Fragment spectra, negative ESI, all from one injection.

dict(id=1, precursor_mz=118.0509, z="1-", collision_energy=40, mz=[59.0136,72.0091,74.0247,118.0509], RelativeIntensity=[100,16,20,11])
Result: Likely formula C4H9NO3 ([M-H]-, ion C4H8NO3-). Class: Carboxylic acids and derivatives. (p = 0.95). Retention 98 s.
Possible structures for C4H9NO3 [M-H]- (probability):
threonine, CC(O)C(N)C(=O)O: 44%
N-hydroxy-N-(2-hydroxyethyl)acetamide, CC(=O)N(O)CCO: 9%
.gamma.-Amino-.beta.-hydroxybutyric acid, NCC(O)CC(=O)O: 8%
N-ethoxy-N-hydroxyacetamide, CCON(O)C(C)=O: 8%
N-hydroxy-N-(1-hydroxyethyl)acetamide, CC(=O)N(O)C(C)O: 5%
none of these: 26%
Peak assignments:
59.0136: C2H3O2- (C2H5NO lost)
72.0091: C2H2NO2- (C2H6O lost)
74.0247: C2H4NO2- (C2H4O lost)
118.0509: precursor

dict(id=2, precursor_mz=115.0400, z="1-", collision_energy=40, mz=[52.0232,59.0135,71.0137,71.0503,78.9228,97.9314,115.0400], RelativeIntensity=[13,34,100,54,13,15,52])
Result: Ion formula C5H7O3-; adduct and structure open. (p = 1.00). Retention 91 s.
Peak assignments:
59.0135: C2H3O2- (C3H4O lost)
71.0137: C3H3O2- (C2H4O lost)
71.0503: C4H7O- (CO2 lost)
115.0400: precursor

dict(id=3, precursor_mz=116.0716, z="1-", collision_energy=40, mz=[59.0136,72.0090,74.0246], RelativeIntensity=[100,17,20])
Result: Ion formula C5H10NO2-; adduct and structure open. (p = 1.00). Retention 74 s.
Peak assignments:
59.0136: C2H3O2- (C3H7N lost)
72.0090: C2H2NO2- (C3H8 lost)
74.0246: C2H4NO2- (C3H6 lost)

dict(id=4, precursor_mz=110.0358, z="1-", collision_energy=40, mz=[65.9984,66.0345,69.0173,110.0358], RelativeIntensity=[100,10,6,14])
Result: Likely formula C4H5N3O ([M-H]-, ion C4H4N3O-). (p = 0.99). Retention 70 s.
Possible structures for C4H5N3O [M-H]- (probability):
5-amino-1H-pyridazin-4-one, Nc1c[nH]ncc1=O: 6%
4-amino-1H-pyrimidin-6-one, Nc1cc(=O)[nH]cn1: 5%
none of these: 89%
Peak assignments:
65.9984: C3NO- (CH4N2 lost)
110.0358: precursor

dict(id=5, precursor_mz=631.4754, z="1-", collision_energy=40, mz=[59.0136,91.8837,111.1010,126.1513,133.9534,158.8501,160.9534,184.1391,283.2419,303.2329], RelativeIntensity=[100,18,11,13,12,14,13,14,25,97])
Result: Not annotated. Retention 188 s.

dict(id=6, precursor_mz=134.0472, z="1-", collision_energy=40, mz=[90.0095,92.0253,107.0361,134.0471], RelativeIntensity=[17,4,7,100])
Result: Ion formula C5H4N5-; adduct and structure open. (p = 1.00). Retention 125 s.
Peak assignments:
90.0095: C4N3- (CH4N2 lost)
92.0253: C4H2N3- (CH2N2 lost)
107.0361: C4H3N4- (HCN lost)
134.0471: precursor

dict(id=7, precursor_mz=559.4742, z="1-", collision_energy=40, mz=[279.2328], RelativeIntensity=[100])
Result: Ion formula C36H63O4-; adduct and structure open. This ion alone may not settle the call. (p = 0.97). Retention 188 s.
Peak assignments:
279.2328: C18H31O2-

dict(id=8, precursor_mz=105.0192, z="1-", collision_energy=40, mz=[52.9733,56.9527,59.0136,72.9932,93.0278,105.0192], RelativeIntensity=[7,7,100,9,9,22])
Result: Ion formula C3H5O4-; adduct and structure open. (p = 1.00). Retention 86 s.
Peak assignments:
59.0136: C2H3O2- (CH2O2 lost)
72.9932: C2HO3- (CH4O lost)
105.0192: precursor

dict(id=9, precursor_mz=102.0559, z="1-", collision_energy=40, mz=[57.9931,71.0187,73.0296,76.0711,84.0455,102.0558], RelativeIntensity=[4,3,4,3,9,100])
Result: Likely formula C4H9NO2 ([M-H]-, ion C4H8NO2-). (p = 0.89). Retention 100 s.
Peak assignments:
57.9931: CNO2- (C3H8 lost)
73.0296: C3H5O2- (CH3N lost)
84.0455: C4H6NO- (H2O lost)
102.0558: precursor

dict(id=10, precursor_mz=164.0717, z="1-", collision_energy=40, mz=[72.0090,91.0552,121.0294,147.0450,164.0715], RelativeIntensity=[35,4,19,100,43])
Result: Phenylalanine, NC(Cc1ccccc1)C(=O)O or a close isomer (C9H11NO2, [M-H]-). (p = 0.95). Retention 50 s.
Possible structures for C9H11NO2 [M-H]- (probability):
Phenylalanine, NC(Cc1ccccc1)C(=O)O: 48%
none of these: 52%
Peak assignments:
72.0090: C2H2NO2- (C7H8 lost)
91.0552: C7H7- (C2H3NO2 lost)
121.0294: C7H5O2- (C2H5N lost)
147.0450: C9H7O2- (NH3 lost)
164.0715: precursor

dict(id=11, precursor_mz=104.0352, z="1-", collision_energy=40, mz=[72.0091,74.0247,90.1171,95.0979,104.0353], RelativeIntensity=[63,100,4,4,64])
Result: Likely formula C3H7NO3 ([M-H]-, ion C3H6NO3-). (p = 0.98). Retention 149 s.
Possible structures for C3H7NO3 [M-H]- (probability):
SERINE, NC(CO)C(=O)O: 48%
2,3-dihydroxypropanamide, NC(=O)C(O)CO: 12%
none of these: 40%
Peak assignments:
72.0091: C2H2NO2- (CH4O lost)
74.0247: C2H4NO2- (CH2O lost)
104.0353: precursor

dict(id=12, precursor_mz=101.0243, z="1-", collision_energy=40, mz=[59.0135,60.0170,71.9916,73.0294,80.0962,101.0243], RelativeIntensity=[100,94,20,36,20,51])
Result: Ion formula C4H5O3-; adduct and structure open. (p = 0.97). Retention 80 s.
Peak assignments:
59.0135: C2H3O2- (C2H2O lost)
73.0294: C3H5O2- (CO lost)
101.0243: precursor

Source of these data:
Species named by the depositors: Homo sapiens
MS platform: Thermo Q Exactive Plus Orbitrap
Run details: material: Brain; chromatography: HILIC; Water''s Xbridge amide (100 x 3mm, 3.5 um)
Study: Title: Myeloid cell-derived creatine in the hypoxic niche promotes glioblastoma growth
Repository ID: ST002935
